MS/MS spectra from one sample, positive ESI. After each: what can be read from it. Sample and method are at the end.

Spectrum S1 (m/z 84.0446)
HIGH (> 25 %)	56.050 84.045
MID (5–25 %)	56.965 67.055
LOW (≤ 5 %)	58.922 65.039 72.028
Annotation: Composition C4H6NO+; not identified further. May be an in-source fragment. tR 86 s.
Peak assignments: m/z 56.050 C3H6N+ (CO lost); m/z 84.045 C4H6NO+ precursor

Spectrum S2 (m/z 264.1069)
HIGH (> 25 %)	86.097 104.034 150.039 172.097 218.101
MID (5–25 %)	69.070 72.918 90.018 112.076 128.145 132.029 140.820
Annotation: C10H18NO7+; most likely C10H17NO7 as [M+H]+. No structure assigned. tR 242 s.
Peak assignments: m/z 69.070 C5H9+; m/z 86.097 C5H12N+; m/z 90.018 C2H4NO3+; m/z 104.034 C3H6NO3+; m/z 112.076 C6H10NO+; m/z 132.029 C4H6NO4+; m/z 150.039 C4H8NO5+; m/z 172.097 C8H14NO3+ (C2H4O4 lost); m/z 218.101 C9H16NO5+ (CH2O2 lost)
Ranked candidates for C10H17NO7 [M+H]+: CCC(C)C(NC(=O)C(O)C(O)C(=O)O)C(=O)O (in silico): 0.19; other: 0.81

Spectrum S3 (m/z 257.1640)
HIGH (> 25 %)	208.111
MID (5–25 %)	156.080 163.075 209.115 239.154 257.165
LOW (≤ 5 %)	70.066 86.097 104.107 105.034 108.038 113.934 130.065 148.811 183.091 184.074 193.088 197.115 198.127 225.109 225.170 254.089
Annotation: C16H21N2O+; most likely C16H20N2O as [M+H]+. No structure assigned. tR 428 s.
Peak assignments: m/z 156.080 C11H10N+; m/z 208.111 C15H14N+ (CH7NO lost); m/z 239.154 C16H19N2+ (H2O lost); m/z 257.165 C16H21N2O+ precursor
Ranked candidates for C16H20N2O [M+H]+: Chanoclavine-I, CNC1Cc2c[nH]c3cccc(c23)C1C=C(C)CO: 0.30; Fumigaclavine B, CC1CN(C)C2Cc3c[nH]c4cccc(c34)C2C1O: 0.24; Paliclavine, C=C(C)C(O)C1c2cccc3[nH]cc(c23)CC1NC: 0.10; other: 0.36

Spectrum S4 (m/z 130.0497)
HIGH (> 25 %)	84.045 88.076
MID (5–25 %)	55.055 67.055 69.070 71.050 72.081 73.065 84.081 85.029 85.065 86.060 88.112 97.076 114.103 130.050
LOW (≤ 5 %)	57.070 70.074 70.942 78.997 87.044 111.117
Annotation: Composition C5H8NO3+; not identified further. tR 154 s.
Peak assignments: m/z 55.055 C4H7+ (CHNO3 lost); m/z 71.050 C4H7O+ (CHNO2 lost); m/z 84.045 C4H6NO+ (CH2O2 lost); m/z 85.029 C4H5O2+ (CH3NO lost); m/z 86.060 C4H8NO+ (CO2 lost); m/z 87.044 C4H7O2+ (HNCO lost); m/z 130.050 C5H8NO3+ precursor
Ranked candidates: glutamic acid, NC(CCC(=O)O)C(=O)O as [M+H-H2O]+: 0.30; Pyroglutamic acid, O=C1CCC(C(=O)O)N1 as [M+H]+: 0.08; 4-hydroxy-2,3-dihydro-1H-pyrrole-2-carboxylic acid, O=C(O)C1CC(O)=CN1 as [M+H]+: 0.04; other: 0.58

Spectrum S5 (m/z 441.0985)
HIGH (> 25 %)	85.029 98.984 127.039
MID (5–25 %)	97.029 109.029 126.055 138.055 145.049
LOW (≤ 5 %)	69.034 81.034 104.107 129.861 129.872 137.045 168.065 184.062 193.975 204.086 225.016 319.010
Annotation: C12H26O15P+; most likely C12H25O15P as [M+H]+. No structure assigned. tR 127 s.
Peak assignments: m/z 69.034 C4H5O+; m/z 85.029 C4H5O2+; m/z 97.029 C5H5O2+; m/z 98.984 H4O4P+; m/z 109.029 C6H5O2+; m/z 127.039 C6H7O3+; m/z 145.049 C6H9O4+

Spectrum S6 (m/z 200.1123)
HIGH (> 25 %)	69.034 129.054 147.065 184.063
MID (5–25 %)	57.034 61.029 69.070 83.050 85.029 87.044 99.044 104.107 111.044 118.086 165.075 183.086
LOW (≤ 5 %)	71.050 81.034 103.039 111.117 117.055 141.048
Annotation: Composition C6H18NO6+; not identified further. tR 101 s.
Peak assignments: m/z 57.034 C3H5O+; m/z 61.029 C2H5O2+; m/z 69.034 C4H5O+; m/z 69.070 C5H9+; m/z 81.034 C5H5O+; m/z 83.050 C5H7O+; m/z 85.029 C4H5O2+; m/z 87.044 C4H7O2+; m/z 99.044 C5H7O2+; m/z 111.044 C6H7O2+ (H11NO4 lost); m/z 129.054 C6H9O3+ (H9NO3 lost); m/z 147.065 C6H11O4+ (2 H2O + NH3 lost); m/z 165.075 C6H13O5+ (H2O + NH3 lost); m/z 183.086 C6H15O6+ (NH3 lost)

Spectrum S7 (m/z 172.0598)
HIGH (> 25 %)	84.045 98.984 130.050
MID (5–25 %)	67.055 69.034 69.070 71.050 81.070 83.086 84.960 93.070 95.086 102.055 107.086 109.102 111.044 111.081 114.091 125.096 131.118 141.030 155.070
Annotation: Composition C7H10NO4+; not identified further. tR 122 s.
Peak assignments: m/z 67.055 C5H7+; m/z 69.034 C4H5O+; m/z 69.070 C5H9+; m/z 71.050 C4H7O+; m/z 81.070 C6H9+ (CHNO4 lost); m/z 84.045 C4H6NO+ (C3H4O3 lost); m/z 102.055 C4H8NO2+ (C3H2O2 lost); m/z 111.044 C6H7O2+ (CH3NO2 lost); m/z 130.050 C5H8NO3+ (C2H2O lost)

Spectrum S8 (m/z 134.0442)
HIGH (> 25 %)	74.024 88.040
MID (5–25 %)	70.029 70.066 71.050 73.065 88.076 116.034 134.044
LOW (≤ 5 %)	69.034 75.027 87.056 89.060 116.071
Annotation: Composition C4H8NO4+; not identified further. Class: Carboxylic acids and derivatives. tR 90 s.
Peak assignments: m/z 70.029 C3H4NO+ (CH2O2 + H2O lost); m/z 74.024 C2H4NO2+ (C2H4O2 lost); m/z 88.040 C3H6NO2+ (CH2O2 lost); m/z 116.034 C4H6NO3+ (H2O lost); m/z 134.044 C4H8NO4+ precursor

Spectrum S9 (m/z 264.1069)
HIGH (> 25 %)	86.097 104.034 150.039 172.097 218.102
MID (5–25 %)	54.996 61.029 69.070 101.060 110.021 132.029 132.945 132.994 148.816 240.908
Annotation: C10H18NO7+; most likely C10H17NO7 as [M+H]+. No structure assigned. tR 264 s.
Peak assignments: m/z 61.029 C2H5O2+; m/z 69.070 C5H9+; m/z 86.097 C5H12N+; m/z 101.060 C5H9O2+; m/z 104.034 C3H6NO3+; m/z 132.029 C4H6NO4+; m/z 150.039 C4H8NO5+; m/z 172.097 C8H14NO3+ (C2H4O4 lost); m/z 218.102 C9H16NO5+ (CH2O2 lost)
Ranked candidates for C10H17NO7 [M+H]+: CCC(C)C(NC(=O)C(O)C(O)C(=O)O)C(=O)O (in silico): 0.19; other: 0.81

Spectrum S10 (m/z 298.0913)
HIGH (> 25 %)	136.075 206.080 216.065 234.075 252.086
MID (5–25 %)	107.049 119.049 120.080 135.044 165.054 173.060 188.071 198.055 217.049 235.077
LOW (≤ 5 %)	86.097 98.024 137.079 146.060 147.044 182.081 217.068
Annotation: C13H16NO7+; most likely C13H15NO7 as [M+H]+. No structure assigned. tR 426 s.
Peak assignments: m/z 86.097 C5H12N+; m/z 98.024 C4H4NO2+; m/z 107.049 C7H7O+; m/z 119.049 C8H7O+; m/z 120.080 C8H10N+; m/z 135.044 C8H7O2+; m/z 136.075 C8H10NO+; m/z 147.044 C9H7O2+; m/z 165.054 C9H9O3+; m/z 173.060 C11H9O2+; m/z 188.071 C11H10NO2+; m/z 198.055 C12H8NO2+; m/z 206.080 C11H12NO3+ (C2H4O4 lost); m/z 216.065 C12H10NO3+ (CH6O4 lost); m/z 217.049 C12H9O4+ (CH7NO3 lost); m/z 234.075 C12H12NO4+ (CH2O2 + H2O lost); m/z 252.086 C12H14NO5+ (CH2O2 lost)
Ranked candidates for C13H15NO7 [M+H]+: O=C(O)CC(O)C(=O)NC(Cc1ccc(O)cc1)C(=O)O: 0.21; O=C(CC(O)C(=O)O)NC(Cc1ccc(O)cc1)C(=O)O (in silico): 0.09; other: 0.70

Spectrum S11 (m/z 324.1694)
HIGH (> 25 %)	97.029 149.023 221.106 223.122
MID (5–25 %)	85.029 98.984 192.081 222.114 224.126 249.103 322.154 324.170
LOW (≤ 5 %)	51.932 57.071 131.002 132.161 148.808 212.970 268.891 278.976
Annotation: Best ion formula, uncertain: C19H22N3O2+. tR 150 s.
Peak assignments: m/z 85.029 C4H5O2+; m/z 97.029 C5H5O2+; m/z 192.081 C14H10N+; m/z 221.106 C15H13N2+; m/z 222.114 C15H14N2+•; m/z 223.122 C15H15N2+; m/z 249.103 C16H13N2O+ (C3H9NO lost); m/z 324.170 C19H22N3O2+ precursor

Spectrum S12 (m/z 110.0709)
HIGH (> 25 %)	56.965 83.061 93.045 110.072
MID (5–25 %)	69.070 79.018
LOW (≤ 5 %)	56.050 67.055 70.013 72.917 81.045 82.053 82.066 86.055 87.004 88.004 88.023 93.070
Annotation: Composition C5H8N3+; not identified further. May be an in-source fragment. tR 86 s.
Peak assignments: m/z 56.050 C3H6N+ (C2H2N2 lost); m/z 81.045 C4H5N2+ (CH3N lost); m/z 83.061 C4H7N2+ (HCN lost); m/z 93.045 C5H5N2+ (NH3 lost); m/z 110.072 C5H8N3+ precursor

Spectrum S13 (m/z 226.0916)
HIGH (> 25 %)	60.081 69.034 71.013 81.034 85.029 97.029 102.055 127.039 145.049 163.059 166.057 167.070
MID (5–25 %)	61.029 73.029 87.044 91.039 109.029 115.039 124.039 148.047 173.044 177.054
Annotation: Composition C7H16NO7+; not identified further. tR 119 s.
Peak assignments: m/z 61.029 C2H5O2+; m/z 69.034 C4H5O+; m/z 71.013 C3H3O2+; m/z 73.029 C3H5O2+; m/z 81.034 C5H5O+; m/z 85.029 C4H5O2+; m/z 87.044 C4H7O2+; m/z 91.039 C3H7O3+; m/z 97.029 C5H5O2+; m/z 109.029 C6H5O2+; m/z 115.039 C5H7O3+; m/z 127.039 C6H7O3+ (CH9NO4 lost); m/z 145.049 C6H9O4+ (CH7NO3 lost); m/z 163.059 C6H11O5+ (CH5NO2 lost); m/z 173.044 C7H9O5+ (2 H2O + NH3 lost)

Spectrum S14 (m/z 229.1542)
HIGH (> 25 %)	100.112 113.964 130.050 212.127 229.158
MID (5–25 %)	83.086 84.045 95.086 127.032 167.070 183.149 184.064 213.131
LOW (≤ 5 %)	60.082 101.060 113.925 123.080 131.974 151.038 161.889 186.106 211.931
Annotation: C11H21N2O3+; most likely C11H20N2O3 as [M+H]+. No structure assigned. tR 265 s.
Peak assignments: m/z 83.086 C6H11+; m/z 84.045 C4H6NO+; m/z 95.086 C7H11+; m/z 100.112 C6H14N+; m/z 123.080 C8H11O+; m/z 130.050 C5H8NO3+ (C6H13N lost); m/z 183.149 C10H19N2O+ (CH2O2 lost); m/z 212.127 C11H18NO3+ (NH3 lost)
Ranked candidates for C11H20N2O3 [M+H]+: 2-amino-5-(cyclohexylamino)-5-oxopentanoic acid, NC(CCC(=O)NC1CCCCC1)C(=O)O: 0.39; C=CCCCCNC(=O)CCC(N)C(=O)O (in silico): 0.04; other: 0.57

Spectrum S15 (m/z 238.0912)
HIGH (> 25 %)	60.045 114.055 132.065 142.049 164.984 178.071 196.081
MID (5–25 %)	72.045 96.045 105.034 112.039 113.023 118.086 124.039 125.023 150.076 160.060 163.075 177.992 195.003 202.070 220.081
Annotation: C8H16NO7+; most likely C8H15NO7 as [M+H]+. No structure assigned. tR 108 s.
Peak assignments: m/z 60.045 C2H6NO+; m/z 72.045 C3H6NO+; m/z 96.045 C5H6NO+; m/z 105.034 C7H5O+; m/z 112.039 C5H6NO2+; m/z 113.023 C5H5O3+; m/z 114.055 C5H8NO2+; m/z 118.086 C5H12NO2+; m/z 124.039 C6H6NO2+; m/z 125.023 C6H5O3+; m/z 132.065 C5H10NO3+; m/z 142.049 C6H8NO3+ (C2H8O4 lost); m/z 150.076 C5H12NO4+ (C3H4O3 lost); m/z 160.060 C6H10NO4+ (C2H6O3 lost); m/z 178.071 C6H12NO5+ (C2H4O2 lost); m/z 196.081 C6H14NO6+ (C2H2O lost); m/z 202.070 C8H12NO5+ (2 H2O lost); m/z 220.081 C8H14NO6+ (H2O lost)
Ranked candidates for C8H15NO7 [M+H]+: N-acetyl-glucosaminic acid, CC(=O)NC(C(=O)O)C(O)C(O)C(O)CO: 0.18; CC(=O)NC(CO)C(O)C(O)C(O)C(=O)O (in silico): 0.05; other: 0.77

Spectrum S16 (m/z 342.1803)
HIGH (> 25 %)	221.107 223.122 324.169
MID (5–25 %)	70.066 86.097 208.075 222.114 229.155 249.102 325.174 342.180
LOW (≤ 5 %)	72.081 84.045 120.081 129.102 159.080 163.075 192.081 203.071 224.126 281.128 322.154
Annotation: C19H24N3O3+; most likely C19H23N3O3 as [M+H]+. No structure assigned. tR 431 s.
Peak assignments: m/z 70.066 C4H8N+; m/z 86.097 C5H12N+; m/z 129.102 C6H13N2O+; m/z 192.081 C14H10N+; m/z 208.075 C14H10NO+; m/z 221.107 C15H13N2+; m/z 223.122 C15H15N2+; m/z 249.102 C16H13N2O+ (C3H11NO2 lost); m/z 281.128 C17H17N2O2+ (C2H7NO lost); m/z 342.180 C19H24N3O3+ precursor

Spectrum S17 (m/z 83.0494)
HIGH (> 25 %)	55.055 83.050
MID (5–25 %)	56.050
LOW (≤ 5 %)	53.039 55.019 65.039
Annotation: Composition C5H7O+; not identified further. tR 99 s.
Peak assignments: m/z 53.039 C4H5+ (CH2O lost); m/z 55.055 C4H7+ (CO lost); m/z 83.050 C5H7O+ precursor

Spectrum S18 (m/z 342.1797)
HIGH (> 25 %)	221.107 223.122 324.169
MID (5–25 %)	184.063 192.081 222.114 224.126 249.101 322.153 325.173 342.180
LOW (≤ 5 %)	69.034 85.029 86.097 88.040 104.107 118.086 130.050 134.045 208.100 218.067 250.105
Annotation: C19H24N3O3+; most likely C19H23N3O3 as [M+H]+. No structure assigned. tR 111 s.
Peak assignments: m/z 69.034 C4H5O+; m/z 184.063 C11H8N2O+•; m/z 192.081 C14H10N+; m/z 221.107 C15H13N2+; m/z 223.122 C15H15N2+; m/z 249.101 C16H13N2O+ (C3H11NO2 lost); m/z 342.180 C19H24N3O3+ precursor

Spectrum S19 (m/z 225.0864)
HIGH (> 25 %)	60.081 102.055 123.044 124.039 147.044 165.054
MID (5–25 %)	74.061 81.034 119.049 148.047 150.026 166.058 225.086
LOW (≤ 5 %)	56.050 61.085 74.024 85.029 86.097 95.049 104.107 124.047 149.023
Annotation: Composition C10H13N2O4+; not identified further. tR 100 s.
Peak assignments: m/z 74.061 C3H8NO+; m/z 81.034 C5H5O+; m/z 85.029 C4H5O2+; m/z 95.049 C6H7O+; m/z 102.055 C4H8NO2+; m/z 119.049 C8H7O+; m/z 123.044 C7H7O2+; m/z 124.039 C6H6NO2+; m/z 147.044 C9H7O2+ (CH6N2O2 lost); m/z 149.023 C8H5O3+ (C2H8N2O lost); m/z 165.054 C9H9O3+ (CH4N2O lost); m/z 225.086 C10H13N2O4+ precursor

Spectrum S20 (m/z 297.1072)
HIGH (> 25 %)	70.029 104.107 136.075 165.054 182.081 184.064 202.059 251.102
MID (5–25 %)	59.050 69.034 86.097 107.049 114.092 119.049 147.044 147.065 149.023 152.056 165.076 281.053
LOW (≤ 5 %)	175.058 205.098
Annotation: C13H17N2O6+; most likely C13H16N2O6 as [M+H]+. No structure assigned. tR 124 s.
Peak assignments: m/z 59.050 C3H7O+; m/z 69.034 C4H5O+; m/z 70.029 C3H4NO+; m/z 86.097 C5H12N+; m/z 107.049 C7H7O+; m/z 114.092 C6H12NO+; m/z 119.049 C8H7O+; m/z 136.075 C8H10NO+; m/z 147.044 C9H7O2+; m/z 147.065 C6H11O4+; m/z 149.023 C8H5O3+; m/z 165.054 C9H9O3+; m/z 165.076 C6H13O5+; m/z 182.081 C9H12NO3+; m/z 184.064 C11H8N2O+•; m/z 202.059 C7H10N2O5+•; m/z 205.098 C11H13N2O2+ (C2H4O4 lost); m/z 251.102 C12H15N2O4+ (CH2O2 lost)
Ranked candidates for C13H16N2O6 [M+H]+: Aspartyltyrosine, NC(CC(=O)O)C(=O)NC(Cc1ccc(O)cc1)C(=O)O: 0.28; NC(CC(=O)NC(Cc1ccc(O)cc1)C(=O)O)C(=O)O: 0.20; other: 0.52

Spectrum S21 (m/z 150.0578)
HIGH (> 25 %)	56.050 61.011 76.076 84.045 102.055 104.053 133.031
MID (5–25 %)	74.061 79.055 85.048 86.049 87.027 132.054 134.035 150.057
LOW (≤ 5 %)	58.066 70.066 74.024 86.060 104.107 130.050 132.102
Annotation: Formula C5H11NO2S, ion [M+H]+. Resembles Methionine (CSCCC(N)C(=O)O) but not peak for peak; possibly an isomer. tR 95 s.
Peak assignments: m/z 56.050 C3H6N+ (C2H6O2S lost); m/z 61.011 C2H5S+ (C3H7NO2 lost); m/z 74.024 C2H4NO2+ (C3H8S lost); m/z 74.061 C3H8NO+ (C2H4OS lost); m/z 84.045 C4H6NO+ (CH6OS lost); m/z 87.027 C4H7S+ (CH5NO2 lost); m/z 102.055 C4H8NO2+ (CH4S lost); m/z 104.053 C4H10NS+ (CH2O2 lost); m/z 133.031 C5H9O2S+ (NH3 lost); m/z 150.057 C5H12NO2S+ precursor

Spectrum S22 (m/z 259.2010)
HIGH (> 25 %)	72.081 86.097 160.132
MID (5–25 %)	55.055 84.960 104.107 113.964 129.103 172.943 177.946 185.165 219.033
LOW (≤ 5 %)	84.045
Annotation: C13H27N2O3+; most likely C13H26N2O3 as [M+H]+. No structure assigned. tR 438 s.
Peak assignments: m/z 55.055 C4H7+; m/z 72.081 C4H10N+; m/z 84.045 C4H6NO+; m/z 86.097 C5H12N+; m/z 104.107 C5H14NO+; m/z 129.103 C6H13N2O+; m/z 160.132 C8H18NO2+ (C5H9NO lost); m/z 185.165 C10H21N2O+ (C3H6O2 lost)
Ranked candidates for C13H26N2O3 [M+H]+: CCOC(=O)C(NC(=O)C(N)C(C)C)C(C)CC (in silico): 0.13; other: 0.87

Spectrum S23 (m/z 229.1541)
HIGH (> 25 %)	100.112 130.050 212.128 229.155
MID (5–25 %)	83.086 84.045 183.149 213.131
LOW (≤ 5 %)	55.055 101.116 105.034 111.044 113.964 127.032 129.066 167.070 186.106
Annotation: C11H21N2O3+; most likely C11H20N2O3 as [M+H]+. No structure assigned. tR 244 s.
Peak assignments: m/z 83.086 C6H11+; m/z 84.045 C4H6NO+; m/z 100.112 C6H14N+; m/z 130.050 C5H8NO3+ (C6H13N lost); m/z 183.149 C10H19N2O+ (CH2O2 lost); m/z 212.128 C11H18NO3+ (NH3 lost); m/z 229.155 C11H21N2O3+ precursor
Ranked candidates for C11H20N2O3 [M+H]+: 2-amino-5-(cyclohexylamino)-5-oxopentanoic acid, NC(CCC(=O)NC1CCCCC1)C(=O)O: 0.49; other: 0.51

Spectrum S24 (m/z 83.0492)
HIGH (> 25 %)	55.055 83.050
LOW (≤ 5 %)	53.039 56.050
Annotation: Composition C5H7O+; not identified further. tR 130 s.
Peak assignments: m/z 53.039 C4H5+ (CH2O lost); m/z 55.055 C4H7+ (CO lost); m/z 83.050 C5H7O+ precursor

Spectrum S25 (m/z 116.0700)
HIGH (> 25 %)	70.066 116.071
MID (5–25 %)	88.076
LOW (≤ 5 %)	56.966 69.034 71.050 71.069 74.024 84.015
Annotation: C5H9NO2, seen as [M+H]+; assigned to Proline, O=C(O)C1CCCN1. tR 107 s.
Peak assignments: m/z 70.066 C4H8N+ pyrrolinium (proline/pyrrolidine immonium); m/z 88.076 C4H10NO+ (CO lost); m/z 116.071 C5H10NO2+ precursor
Ranked candidates for C5H9NO2 [M+H]+: Proline, O=C(O)C1CCCN1: 0.90; other: 0.10

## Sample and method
Listed for the study as a whole: Bacteria, Fungi
Instrument: Q Exactive Plus
Setting: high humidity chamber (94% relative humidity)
Material: building material coupon swab
Study: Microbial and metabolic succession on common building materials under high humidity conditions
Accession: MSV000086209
